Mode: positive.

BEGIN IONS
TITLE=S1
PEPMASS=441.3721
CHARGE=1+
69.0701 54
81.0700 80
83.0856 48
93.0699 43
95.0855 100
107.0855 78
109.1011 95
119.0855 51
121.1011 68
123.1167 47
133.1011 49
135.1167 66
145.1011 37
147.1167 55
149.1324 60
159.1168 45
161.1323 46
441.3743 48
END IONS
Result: Composition C30H49O2+; not identified further. Class: Prenol lipids. (p = 1.00). tR 7.7 min.
Peak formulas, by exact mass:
- 69.0701: C5H9+
- 81.0700: C6H9+
- 83.0856: C6H11+
- 93.0699: C7H9+
- 95.0855: C7H11+
- 107.0855: C8H11+
- 109.1011: C8H13+
- 119.0855: C9H11+
- 123.1167: C9H15+
- 145.1011: C11H13+
- 149.1324: C11H17+
- 159.1168: C12H15+
- 161.1323: C12H17+
- 441.3743: C30H49O2+ precursor

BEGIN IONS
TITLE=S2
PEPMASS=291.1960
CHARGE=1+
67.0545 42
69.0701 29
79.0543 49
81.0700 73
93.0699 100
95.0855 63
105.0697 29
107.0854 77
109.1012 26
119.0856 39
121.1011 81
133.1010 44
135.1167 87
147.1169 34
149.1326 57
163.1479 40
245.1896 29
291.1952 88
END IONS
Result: Composition C18H27O3+; not identified further. (p = 0.99). tR 7.7 min.
Peak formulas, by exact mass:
- 67.0545: C5H7+
- 69.0701: C5H9+
- 79.0543: C6H7+
- 81.0700: C6H9+
- 93.0699: C7H9+
- 95.0855: C7H11+
- 105.0697: C8H9+
- 107.0854: C8H11+
- 109.1012: C8H13+
- 119.0856: C9H11+
- 149.1326: C11H17+
- 163.1479: C12H19+
- 245.1896: C17H25O+ (CH2O2 lost)
- 291.1952: C18H27O3+ precursor

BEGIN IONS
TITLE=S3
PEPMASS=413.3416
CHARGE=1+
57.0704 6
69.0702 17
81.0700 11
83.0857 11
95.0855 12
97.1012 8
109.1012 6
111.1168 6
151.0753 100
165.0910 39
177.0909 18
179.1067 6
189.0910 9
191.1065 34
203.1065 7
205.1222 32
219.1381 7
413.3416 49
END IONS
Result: Composition C28H45O2+; not identified further. Class: Prenol lipids. (p = 0.99). tR 7.8 min.
Peak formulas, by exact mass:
- 57.0704: C4H9+
- 69.0702: C5H9+
- 81.0700: C6H9+
- 83.0857: C6H11+
- 95.0855: C7H11+
- 97.1012: C7H13+
- 109.1012: C8H13+
- 111.1168: C8H15+
- 151.0753: C9H11O2+
- 165.0910: C10H13O2+
- 177.0909: C11H13O2+
- 179.1067: C11H15O2+
- 189.0910: C12H13O2+
- 191.1065: C12H15O2+
- 203.1065: C13H15O2+
- 205.1222: C13H17O2+
- 219.1381: C14H19O2+
- 413.3416: C28H45O2+ precursor

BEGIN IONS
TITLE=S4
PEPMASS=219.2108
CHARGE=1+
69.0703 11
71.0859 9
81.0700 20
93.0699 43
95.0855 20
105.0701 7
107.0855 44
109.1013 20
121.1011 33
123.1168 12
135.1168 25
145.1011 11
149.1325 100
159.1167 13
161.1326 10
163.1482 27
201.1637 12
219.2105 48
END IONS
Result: Composition C16H27+; not identified further. (p = 1.00). tR 7.8 min.
Ranked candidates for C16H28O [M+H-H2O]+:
- 1-(2-ethylcyclopropyl)undeca-2,4-dien-6-ol, CCCCCC(O)C=CC=CCC1CC1CC: 0.08
- CCC=CCC=CC=CC(O)CCCCCC (in silico): 0.04
- something else: 0.88
Peak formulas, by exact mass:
- 69.0703: C5H9+
- 71.0859: C5H11+
- 81.0700: C6H9+
- 93.0699: C7H9+
- 95.0855: C7H11+
- 105.0701: C8H9+
- 107.0855: C8H11+
- 109.1013: C8H13+
- 123.1168: C9H15+ (C7H12 lost)
- 149.1325: C11H17+ (C5H10 lost)
- 161.1326: C12H17+ (C4H10 lost)
- 163.1482: C12H19+ (C4H8 lost)
- 219.2105: C16H27+ precursor

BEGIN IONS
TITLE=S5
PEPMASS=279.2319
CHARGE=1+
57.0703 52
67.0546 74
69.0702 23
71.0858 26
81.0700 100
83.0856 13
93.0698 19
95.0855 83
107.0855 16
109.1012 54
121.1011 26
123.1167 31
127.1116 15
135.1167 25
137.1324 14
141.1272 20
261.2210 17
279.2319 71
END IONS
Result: Composition C18H31O2+; not identified further. Class: Fatty Acyls. (p = 1.00). tR 7.9 min.
Peak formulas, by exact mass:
- 57.0703: C4H9+
- 67.0546: C5H7+
- 69.0702: C5H9+
- 71.0858: C5H11+
- 81.0700: C6H9+
- 83.0856: C6H11+
- 93.0698: C7H9+
- 95.0855: C7H11+
- 107.0855: C8H11+
- 109.1012: C8H13+
- 123.1167: C9H15+
- 127.1116: C8H15O+
- 137.1324: C10H17+
- 141.1272: C9H17O+
- 261.2210: C18H29O+ (H2O lost)
- 279.2319: C18H31O2+ precursor

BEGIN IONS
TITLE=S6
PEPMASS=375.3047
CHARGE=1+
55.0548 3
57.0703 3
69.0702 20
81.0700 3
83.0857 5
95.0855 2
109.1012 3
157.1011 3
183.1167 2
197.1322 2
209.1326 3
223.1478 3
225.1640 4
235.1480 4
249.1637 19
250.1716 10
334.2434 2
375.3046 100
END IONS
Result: Composition C28H39+; not identified further. (p = 1.00). tR 7.9 min.
Peak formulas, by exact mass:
- 55.0548: C4H7+
- 57.0703: C4H9+
- 69.0702: C5H9+
- 81.0700: C6H9+
- 83.0857: C6H11+
- 95.0855: C7H11+
- 109.1012: C8H13+
- 157.1011: C12H13+
- 183.1167: C14H15+
- 197.1322: C15H17+
- 209.1326: C16H17+
- 223.1478: C17H19+
- 225.1640: C17H21+
- 235.1480: C18H19+
- 249.1637: C19H21+
- 250.1716: C19H22+•
- 375.3046: C28H39+ precursor

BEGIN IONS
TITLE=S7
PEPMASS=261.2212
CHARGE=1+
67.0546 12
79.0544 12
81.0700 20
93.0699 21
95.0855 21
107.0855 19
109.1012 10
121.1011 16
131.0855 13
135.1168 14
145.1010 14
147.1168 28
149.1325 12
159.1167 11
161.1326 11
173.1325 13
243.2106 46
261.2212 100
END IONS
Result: Composition C18H29O+; not identified further. Class: Fatty Acyls. (p = 1.00). tR 7.9 min.
Peak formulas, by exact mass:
- 67.0546: C5H7+
- 79.0544: C6H7+
- 81.0700: C6H9+
- 93.0699: C7H9+
- 95.0855: C7H11+
- 107.0855: C8H11+
- 109.1012: C8H13+
- 131.0855: C10H11+
- 145.1010: C11H13+
- 149.1325: C11H17+
- 159.1167: C12H15+
- 161.1326: C12H17+
- 173.1325: C13H17+ (C5H12O lost)
- 243.2106: C18H27+ (H2O lost)
- 261.2212: C18H29O+ precursor

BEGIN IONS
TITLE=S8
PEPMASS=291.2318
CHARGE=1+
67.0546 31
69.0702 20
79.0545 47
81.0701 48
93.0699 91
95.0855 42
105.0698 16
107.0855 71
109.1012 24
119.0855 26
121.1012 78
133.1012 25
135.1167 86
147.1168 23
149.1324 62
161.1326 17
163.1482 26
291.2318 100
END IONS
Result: Composition C19H31O2+; not identified further. Class: Fatty Acyls. (p = 1.00). tR 8.0 min.
Peak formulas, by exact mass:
- 67.0546: C5H7+
- 69.0702: C5H9+
- 79.0545: C6H7+
- 81.0701: C6H9+
- 93.0699: C7H9+
- 95.0855: C7H11+
- 105.0698: C8H9+
- 107.0855: C8H11+
- 109.1012: C8H13+
- 119.0855: C9H11+
- 149.1324: C11H17+
- 161.1326: C12H17+
- 163.1482: C12H19+
- 291.2318: C19H31O2+ precursor

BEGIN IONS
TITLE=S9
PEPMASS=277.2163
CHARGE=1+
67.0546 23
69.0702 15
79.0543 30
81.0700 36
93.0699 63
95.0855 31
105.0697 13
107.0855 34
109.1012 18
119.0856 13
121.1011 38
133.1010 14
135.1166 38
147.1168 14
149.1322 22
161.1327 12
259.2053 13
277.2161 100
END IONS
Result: Composition C18H29O2+; not identified further. (p = 1.00). tR 8.1 min.
Peak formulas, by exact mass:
- 67.0546: C5H7+
- 69.0702: C5H9+
- 79.0543: C6H7+
- 81.0700: C6H9+
- 93.0699: C7H9+
- 95.0855: C7H11+
- 105.0697: C8H9+
- 107.0855: C8H11+
- 109.1012: C8H13+
- 119.0856: C9H11+
- 149.1322: C11H17+
- 161.1327: C12H17+
- 259.2053: C18H27O+ (H2O lost)
- 277.2161: C18H29O2+ precursor

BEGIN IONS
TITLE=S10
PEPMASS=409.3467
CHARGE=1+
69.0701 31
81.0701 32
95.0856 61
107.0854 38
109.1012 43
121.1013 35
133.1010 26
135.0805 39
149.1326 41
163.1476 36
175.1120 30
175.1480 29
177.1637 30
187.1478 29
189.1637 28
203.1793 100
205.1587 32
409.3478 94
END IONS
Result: Composition C29H45O+; not identified further. Class: Prenol lipids. (p = 0.99). tR 8.1 min.
Ranked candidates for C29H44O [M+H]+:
- 24-Norursa-3,12-dien-11-one, CC1=CCCC2(C)C1CCC1(C)C2C(=O)C=C2C3C(C)C(C)CCC3(C)CCC21C: 0.10
- CC1(C)CCC2=C(C1)C1=CCC3C4(C)CCC(=O)C(C)(C)C4CCC3(C)C1(C)CC2 (in silico): 0.03
- something else: 0.87
Peak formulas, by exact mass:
- 69.0701: C5H9+
- 81.0701: C6H9+
- 95.0856: C7H11+
- 107.0854: C8H11+
- 109.1012: C8H13+
- 135.0805: C9H11O+
- 149.1326: C11H17+
- 163.1476: C12H19+
- 175.1120: C12H15O+
- 175.1480: C13H19+
- 177.1637: C13H21+
- 187.1478: C14H19+
- 189.1637: C14H21+
- 203.1793: C15H23+
- 205.1587: C14H21O+
- 409.3478: C29H45O+ precursor

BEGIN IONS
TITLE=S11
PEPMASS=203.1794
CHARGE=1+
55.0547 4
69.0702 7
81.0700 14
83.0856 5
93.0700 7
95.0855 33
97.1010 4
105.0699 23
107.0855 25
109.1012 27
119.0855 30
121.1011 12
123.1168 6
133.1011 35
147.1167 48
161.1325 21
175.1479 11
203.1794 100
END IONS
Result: Composition C15H23+; not identified further. (p = 1.00). tR 8.1 min.
Peak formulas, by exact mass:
- 55.0547: C4H7+
- 69.0702: C5H9+
- 81.0700: C6H9+
- 83.0856: C6H11+
- 93.0700: C7H9+
- 95.0855: C7H11+
- 97.1010: C7H13+
- 105.0699: C8H9+ (C7H14 lost)
- 107.0855: C8H11+ (C7H12 lost)
- 109.1012: C8H13+ (C7H10 lost)
- 119.0855: C9H11+ (C6H12 lost)
- 123.1168: C9H15+ (C6H8 lost)
- 161.1325: C12H17+ (C3H6 lost)
- 175.1479: C13H19+ (C2H4 lost)
- 203.1794: C15H23+ precursor

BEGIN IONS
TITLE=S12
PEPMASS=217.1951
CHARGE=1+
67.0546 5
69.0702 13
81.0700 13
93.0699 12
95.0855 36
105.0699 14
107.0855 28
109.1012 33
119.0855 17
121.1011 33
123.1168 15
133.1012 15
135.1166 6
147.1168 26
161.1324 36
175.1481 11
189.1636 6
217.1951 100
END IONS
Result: Composition C16H25+; not identified further. (p = 1.00). tR 8.1 min.
Peak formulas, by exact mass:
- 67.0546: C5H7+
- 69.0702: C5H9+
- 81.0700: C6H9+
- 93.0699: C7H9+
- 95.0855: C7H11+
- 105.0699: C8H9+
- 107.0855: C8H11+
- 109.1012: C8H13+
- 119.0855: C9H11+ (C7H14 lost)
- 123.1168: C9H15+ (C7H10 lost)
- 161.1324: C12H17+ (C4H8 lost)
- 175.1481: C13H19+ (C3H6 lost)
- 189.1636: C14H21+ (C2H4 lost)
- 217.1951: C16H25+ precursor

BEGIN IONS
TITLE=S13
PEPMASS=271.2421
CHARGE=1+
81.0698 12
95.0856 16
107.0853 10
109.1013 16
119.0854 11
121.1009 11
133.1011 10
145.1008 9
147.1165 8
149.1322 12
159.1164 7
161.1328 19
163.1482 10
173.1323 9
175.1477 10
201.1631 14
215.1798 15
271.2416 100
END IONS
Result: Composition C20H31+; not identified further. (p = 1.00). tR 8.2 min.
Peak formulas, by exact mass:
- 81.0698: C6H9+
- 95.0856: C7H11+
- 107.0853: C8H11+
- 109.1013: C8H13+
- 119.0854: C9H11+
- 145.1008: C11H13+
- 149.1322: C11H17+
- 159.1164: C12H15+
- 161.1328: C12H17+
- 163.1482: C12H19+
- 173.1323: C13H17+ (C7H14 lost)
- 175.1477: C13H19+ (C7H12 lost)
- 201.1631: C15H21+ (C5H10 lost)
- 215.1798: C16H23+ (C4H8 lost)
- 271.2416: C20H31+ precursor

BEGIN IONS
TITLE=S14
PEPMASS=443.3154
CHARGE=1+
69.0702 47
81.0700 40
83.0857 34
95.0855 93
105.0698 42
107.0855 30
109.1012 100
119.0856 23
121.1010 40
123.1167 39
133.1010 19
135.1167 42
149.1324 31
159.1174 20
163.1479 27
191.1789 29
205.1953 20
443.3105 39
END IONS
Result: Ion formula probably C28H43O4+. (p = 0.74). tR 8.2 min.
Peak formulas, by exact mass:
- 69.0702: C5H9+
- 81.0700: C6H9+
- 83.0857: C6H11+
- 95.0855: C7H11+
- 105.0698: C8H9+
- 107.0855: C8H11+
- 109.1012: C8H13+
- 119.0856: C9H11+
- 123.1167: C9H15+
- 149.1324: C11H17+
- 159.1174: C12H15+
- 163.1479: C12H19+
- 191.1789: C14H23+
- 205.1953: C15H25+
- 443.3105: C28H43O4+ precursor

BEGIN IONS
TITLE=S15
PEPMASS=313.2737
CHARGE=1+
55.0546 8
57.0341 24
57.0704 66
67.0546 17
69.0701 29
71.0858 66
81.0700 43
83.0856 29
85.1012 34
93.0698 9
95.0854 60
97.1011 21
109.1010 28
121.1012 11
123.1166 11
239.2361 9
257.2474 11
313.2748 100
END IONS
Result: Composition C19H37O3+; not identified further. Class: Glycerolipids. (p = 1.00). tR 8.3 min.
Peak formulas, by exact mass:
- 55.0546: C4H7+
- 57.0341: C3H5O+
- 57.0704: C4H9+
- 67.0546: C5H7+
- 69.0701: C5H9+
- 71.0858: C5H11+
- 81.0700: C6H9+
- 83.0856: C6H11+
- 85.1012: C6H13+
- 93.0698: C7H9+
- 95.0854: C7H11+
- 97.1011: C7H13+
- 109.1010: C8H13+
- 123.1166: C9H15+
- 239.2361: C16H31O+ (C3H6O2 lost)
- 257.2474: C16H33O2+ (C3H4O lost)
- 313.2748: C19H37O3+ precursor

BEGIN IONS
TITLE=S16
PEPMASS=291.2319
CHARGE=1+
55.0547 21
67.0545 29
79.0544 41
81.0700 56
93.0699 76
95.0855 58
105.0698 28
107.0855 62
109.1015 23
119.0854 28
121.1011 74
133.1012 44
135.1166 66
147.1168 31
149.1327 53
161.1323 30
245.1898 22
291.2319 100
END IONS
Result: Composition C19H31O2+; not identified further. Class: Fatty Acyls. (p = 1.00). tR 8.4 min.
Peak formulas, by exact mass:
- 55.0547: C4H7+
- 67.0545: C5H7+
- 79.0544: C6H7+
- 81.0700: C6H9+
- 93.0699: C7H9+
- 95.0855: C7H11+
- 105.0698: C8H9+
- 107.0855: C8H11+
- 109.1015: C8H13+
- 119.0854: C9H11+
- 149.1327: C11H17+
- 161.1323: C12H17+
- 245.1898: C17H25O+ (C2H6O lost)
- 291.2319: C19H31O2+ precursor

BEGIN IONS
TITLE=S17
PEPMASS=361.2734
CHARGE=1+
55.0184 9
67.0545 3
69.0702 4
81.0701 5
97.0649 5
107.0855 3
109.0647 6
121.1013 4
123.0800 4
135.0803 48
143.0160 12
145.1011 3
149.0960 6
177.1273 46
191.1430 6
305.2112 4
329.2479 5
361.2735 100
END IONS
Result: Composition C23H37O3+; not identified further. Class: Fatty Acyls. (p = 1.00). tR 8.4 min.
Peak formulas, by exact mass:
- 55.0184: C3H3O+
- 67.0545: C5H7+
- 69.0702: C5H9+
- 81.0701: C6H9+
- 97.0649: C6H9O+
- 107.0855: C8H11+
- 109.0647: C7H9O+
- 123.0800: C8H11O+
- 135.0803: C9H11O+
- 145.1011: C11H13+
- 149.0960: C10H13O+
- 177.1273: C12H17O+
- 191.1430: C13H19O+
- 305.2112: C19H29O3+ (C4H8 lost)
- 329.2479: C22H33O2+ (CH4O lost)
- 361.2735: C23H37O3+ precursor

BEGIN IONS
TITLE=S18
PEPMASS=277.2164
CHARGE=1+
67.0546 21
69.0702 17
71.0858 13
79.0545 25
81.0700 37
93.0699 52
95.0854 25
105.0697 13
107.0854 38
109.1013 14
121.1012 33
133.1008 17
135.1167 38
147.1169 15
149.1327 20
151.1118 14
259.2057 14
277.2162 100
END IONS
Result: Composition C18H29O2+; not identified further. (p = 1.00). tR 8.4 min.
Peak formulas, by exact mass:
- 67.0546: C5H7+
- 69.0702: C5H9+
- 71.0858: C5H11+
- 79.0545: C6H7+
- 81.0700: C6H9+
- 93.0699: C7H9+
- 95.0854: C7H11+
- 105.0697: C8H9+
- 107.0854: C8H11+
- 109.1013: C8H13+
- 149.1327: C11H17+
- 151.1118: C10H15O+
- 259.2057: C18H27O+ (H2O lost)
- 277.2162: C18H29O2+ precursor

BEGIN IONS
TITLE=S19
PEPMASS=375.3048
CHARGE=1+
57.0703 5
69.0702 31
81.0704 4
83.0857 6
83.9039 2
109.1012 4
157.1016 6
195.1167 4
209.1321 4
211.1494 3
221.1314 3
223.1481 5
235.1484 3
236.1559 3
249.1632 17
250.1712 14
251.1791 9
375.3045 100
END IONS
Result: Composition C28H39+; not identified further. (p = 1.00). tR 8.6 min.
Peak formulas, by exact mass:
- 57.0703: C4H9+
- 69.0702: C5H9+
- 81.0704: C6H9+
- 83.0857: C6H11+
- 109.1012: C8H13+
- 157.1016: C12H13+
- 195.1167: C15H15+
- 209.1321: C16H17+
- 223.1481: C17H19+
- 235.1484: C18H19+
- 249.1632: C19H21+
- 250.1712: C19H22+•
- 251.1791: C19H23+
- 375.3045: C28H39+ precursor

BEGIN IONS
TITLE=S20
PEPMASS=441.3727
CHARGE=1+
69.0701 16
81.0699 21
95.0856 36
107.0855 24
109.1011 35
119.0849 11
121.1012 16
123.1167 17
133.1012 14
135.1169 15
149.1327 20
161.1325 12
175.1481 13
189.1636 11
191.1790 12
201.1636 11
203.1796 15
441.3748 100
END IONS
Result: Composition C30H49O2+; not identified further. Class: Prenol lipids. (p = 1.00). tR 8.7 min.
Peak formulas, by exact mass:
- 69.0701: C5H9+
- 81.0699: C6H9+
- 95.0856: C7H11+
- 107.0855: C8H11+
- 109.1011: C8H13+
- 119.0849: C9H11+
- 123.1167: C9H15+
- 149.1327: C11H17+
- 161.1325: C12H17+
- 175.1481: C13H19+
- 189.1636: C14H21+
- 191.1790: C14H23+
- 201.1636: C15H21+
- 203.1796: C15H23+
- 441.3748: C30H49O2+ precursor

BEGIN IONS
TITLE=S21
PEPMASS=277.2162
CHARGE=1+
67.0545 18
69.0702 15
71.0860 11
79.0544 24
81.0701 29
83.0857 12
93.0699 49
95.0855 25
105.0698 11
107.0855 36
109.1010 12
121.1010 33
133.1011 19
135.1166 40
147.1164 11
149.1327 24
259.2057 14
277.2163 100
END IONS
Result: Composition C18H29O2+; not identified further. (p = 1.00). tR 8.8 min.
Peak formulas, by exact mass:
- 67.0545: C5H7+
- 69.0702: C5H9+
- 71.0860: C5H11+
- 79.0544: C6H7+
- 81.0701: C6H9+
- 83.0857: C6H11+
- 93.0699: C7H9+
- 95.0855: C7H11+
- 105.0698: C8H9+
- 107.0855: C8H11+
- 109.1010: C8H13+
- 149.1327: C11H17+
- 259.2057: C18H27O+ (H2O lost)
- 277.2163: C18H29O2+ precursor

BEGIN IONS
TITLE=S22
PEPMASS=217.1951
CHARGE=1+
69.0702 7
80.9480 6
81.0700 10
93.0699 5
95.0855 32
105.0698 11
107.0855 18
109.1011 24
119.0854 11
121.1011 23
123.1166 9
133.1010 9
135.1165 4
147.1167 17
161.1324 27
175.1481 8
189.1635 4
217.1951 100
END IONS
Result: Composition C16H25+; not identified further. (p = 1.00). tR 8.9 min.
Peak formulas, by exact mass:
- 69.0702: C5H9+
- 81.0700: C6H9+
- 93.0699: C7H9+
- 95.0855: C7H11+
- 105.0698: C8H9+
- 107.0855: C8H11+
- 109.1011: C8H13+
- 119.0854: C9H11+ (C7H14 lost)
- 123.1166: C9H15+ (C7H10 lost)
- 161.1324: C12H17+ (C4H8 lost)
- 175.1481: C13H19+ (C3H6 lost)
- 189.1635: C14H21+ (C2H4 lost)
- 217.1951: C16H25+ precursor

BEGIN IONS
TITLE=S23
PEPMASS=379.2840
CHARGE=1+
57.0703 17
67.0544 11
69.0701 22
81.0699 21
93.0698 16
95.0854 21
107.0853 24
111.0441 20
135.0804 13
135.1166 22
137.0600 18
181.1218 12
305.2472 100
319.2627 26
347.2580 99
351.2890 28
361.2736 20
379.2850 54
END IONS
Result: Composition C23H39O4+; not identified further. (p = 0.99). tR 8.9 min.
Peak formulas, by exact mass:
- 57.0703: C4H9+
- 67.0544: C5H7+
- 69.0701: C5H9+
- 81.0699: C6H9+
- 93.0698: C7H9+
- 95.0854: C7H11+
- 107.0853: C8H11+
- 111.0441: C6H7O2+
- 135.0804: C9H11O+
- 137.0600: C8H9O2+
- 181.1218: C11H17O2+
- 305.2472: C20H33O2+ (C3H6O2 lost)
- 319.2627: C21H35O2+ (C2H4O2 lost)
- 347.2580: C22H35O3+ (CH4O lost)
- 351.2890: C22H39O3+ (CO lost)
- 361.2736: C23H37O3+ (H2O lost)
- 379.2850: C23H39O4+ precursor

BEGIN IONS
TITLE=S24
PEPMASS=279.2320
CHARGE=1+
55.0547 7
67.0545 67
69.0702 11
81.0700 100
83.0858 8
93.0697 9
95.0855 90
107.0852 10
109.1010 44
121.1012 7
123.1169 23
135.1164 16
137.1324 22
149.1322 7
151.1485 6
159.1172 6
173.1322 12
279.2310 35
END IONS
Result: Composition C18H31O2+; not identified further. Class: Fatty Acyls. (p = 1.00). tR 9.2 min.
Peak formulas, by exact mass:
- 55.0547: C4H7+
- 67.0545: C5H7+
- 69.0702: C5H9+
- 81.0700: C6H9+
- 83.0858: C6H11+
- 93.0697: C7H9+
- 95.0855: C7H11+
- 107.0852: C8H11+
- 109.1010: C8H13+
- 123.1169: C9H15+
- 137.1324: C10H17+
- 149.1322: C11H17+
- 151.1485: C11H19+
- 279.2310: C18H31O2+ precursor

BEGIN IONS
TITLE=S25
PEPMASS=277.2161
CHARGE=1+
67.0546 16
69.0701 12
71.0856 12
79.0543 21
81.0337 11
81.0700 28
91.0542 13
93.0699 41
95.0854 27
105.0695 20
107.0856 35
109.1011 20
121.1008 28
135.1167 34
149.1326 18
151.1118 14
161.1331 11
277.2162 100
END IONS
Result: Composition C18H29O2+; not identified further. (p = 1.00). tR 9.6 min.
Peak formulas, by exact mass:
- 67.0546: C5H7+
- 69.0701: C5H9+
- 71.0856: C5H11+
- 79.0543: C6H7+
- 81.0337: C5H5O+
- 81.0700: C6H9+
- 91.0542: C7H7+
- 93.0699: C7H9+
- 95.0854: C7H11+
- 105.0695: C8H9+
- 107.0856: C8H11+
- 109.1011: C8H13+
- 149.1326: C11H17+
- 151.1118: C10H15O+
- 161.1331: C12H17+
- 277.2162: C18H29O2+ precursor

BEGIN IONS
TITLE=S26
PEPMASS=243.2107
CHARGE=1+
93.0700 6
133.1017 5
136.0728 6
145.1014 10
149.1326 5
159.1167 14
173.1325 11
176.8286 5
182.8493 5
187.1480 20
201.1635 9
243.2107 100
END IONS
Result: Composition C18H27+; not identified further. (p = 0.96). tR 9.7 min.
Ranked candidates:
- 5-methyltetracyclo[7.5.3.01,10.04,9]heptadeca-2,7-diene, CC1CC=CC23CCCC4(C=CC12)CCCCC43 as [M+H]+: 0.11
- 5-(1-oxopropan-2-yl)isolongifol-5-ene, CC(C=O)C1=C2C(C)(C)C3CCC2(C3)C(C)(C)CC1 as [M+H-H2O]+: 0.04
- C=C(C)C1(C)C2CC3C4CC5CC3C1C(C5)C4C2 as [M+H]+: 0.03
- something else: 0.82
Peak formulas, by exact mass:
- 93.0700: C7H9+
- 145.1014: C11H13+ (C7H14 lost)
- 149.1326: C11H17+ (C7H10 lost)
- 159.1167: C12H15+ (C6H12 lost)
- 173.1325: C13H17+ (C5H10 lost)
- 187.1480: C14H19+ (C4H8 lost)
- 201.1635: C15H21+ (C3H6 lost)
- 243.2107: C18H27+ precursor

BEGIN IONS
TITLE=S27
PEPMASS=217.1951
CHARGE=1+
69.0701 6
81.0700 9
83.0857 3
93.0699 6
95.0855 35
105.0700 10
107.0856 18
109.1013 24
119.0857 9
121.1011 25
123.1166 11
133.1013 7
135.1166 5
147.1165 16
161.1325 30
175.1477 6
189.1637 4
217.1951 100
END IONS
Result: Composition C16H25+; not identified further. (p = 1.00). tR 9.8 min.
Peak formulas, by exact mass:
- 69.0701: C5H9+
- 81.0700: C6H9+
- 83.0857: C6H11+
- 93.0699: C7H9+
- 95.0855: C7H11+
- 105.0700: C8H9+
- 107.0856: C8H11+
- 109.1013: C8H13+
- 119.0857: C9H11+ (C7H14 lost)
- 123.1166: C9H15+ (C7H10 lost)
- 161.1325: C12H17+ (C4H8 lost)
- 175.1477: C13H19+ (C3H6 lost)
- 189.1637: C14H21+ (C2H4 lost)
- 217.1951: C16H25+ precursor

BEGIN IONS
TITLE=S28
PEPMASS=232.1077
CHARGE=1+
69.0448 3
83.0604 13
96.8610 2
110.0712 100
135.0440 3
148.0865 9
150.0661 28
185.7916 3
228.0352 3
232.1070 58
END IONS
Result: Composition C12H14N3O2+; not identified further. (p = 0.99). tR 10.5 min.
Peak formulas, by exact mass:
- 83.0604: C4H7N2+
- 110.0712: C5H8N3+
- 148.0865: C8H10N3+ (C4H4O2 lost)
- 150.0661: C7H8N3O+ (C5H6O lost)
- 232.1070: C12H14N3O2+ precursor

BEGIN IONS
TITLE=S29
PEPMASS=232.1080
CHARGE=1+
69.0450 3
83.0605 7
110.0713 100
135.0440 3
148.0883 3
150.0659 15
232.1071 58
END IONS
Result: Composition C12H14N3O2+; not identified further. (p = 0.99). tR 10.9 min.
Peak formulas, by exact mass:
- 83.0605: C4H7N2+
- 110.0713: C5H8N3+
- 150.0659: C7H8N3O+ (C5H6O lost)
- 232.1071: C12H14N3O2+ precursor

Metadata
Source given for the study: environmental samples
Instrument: Q Exactive
Preparation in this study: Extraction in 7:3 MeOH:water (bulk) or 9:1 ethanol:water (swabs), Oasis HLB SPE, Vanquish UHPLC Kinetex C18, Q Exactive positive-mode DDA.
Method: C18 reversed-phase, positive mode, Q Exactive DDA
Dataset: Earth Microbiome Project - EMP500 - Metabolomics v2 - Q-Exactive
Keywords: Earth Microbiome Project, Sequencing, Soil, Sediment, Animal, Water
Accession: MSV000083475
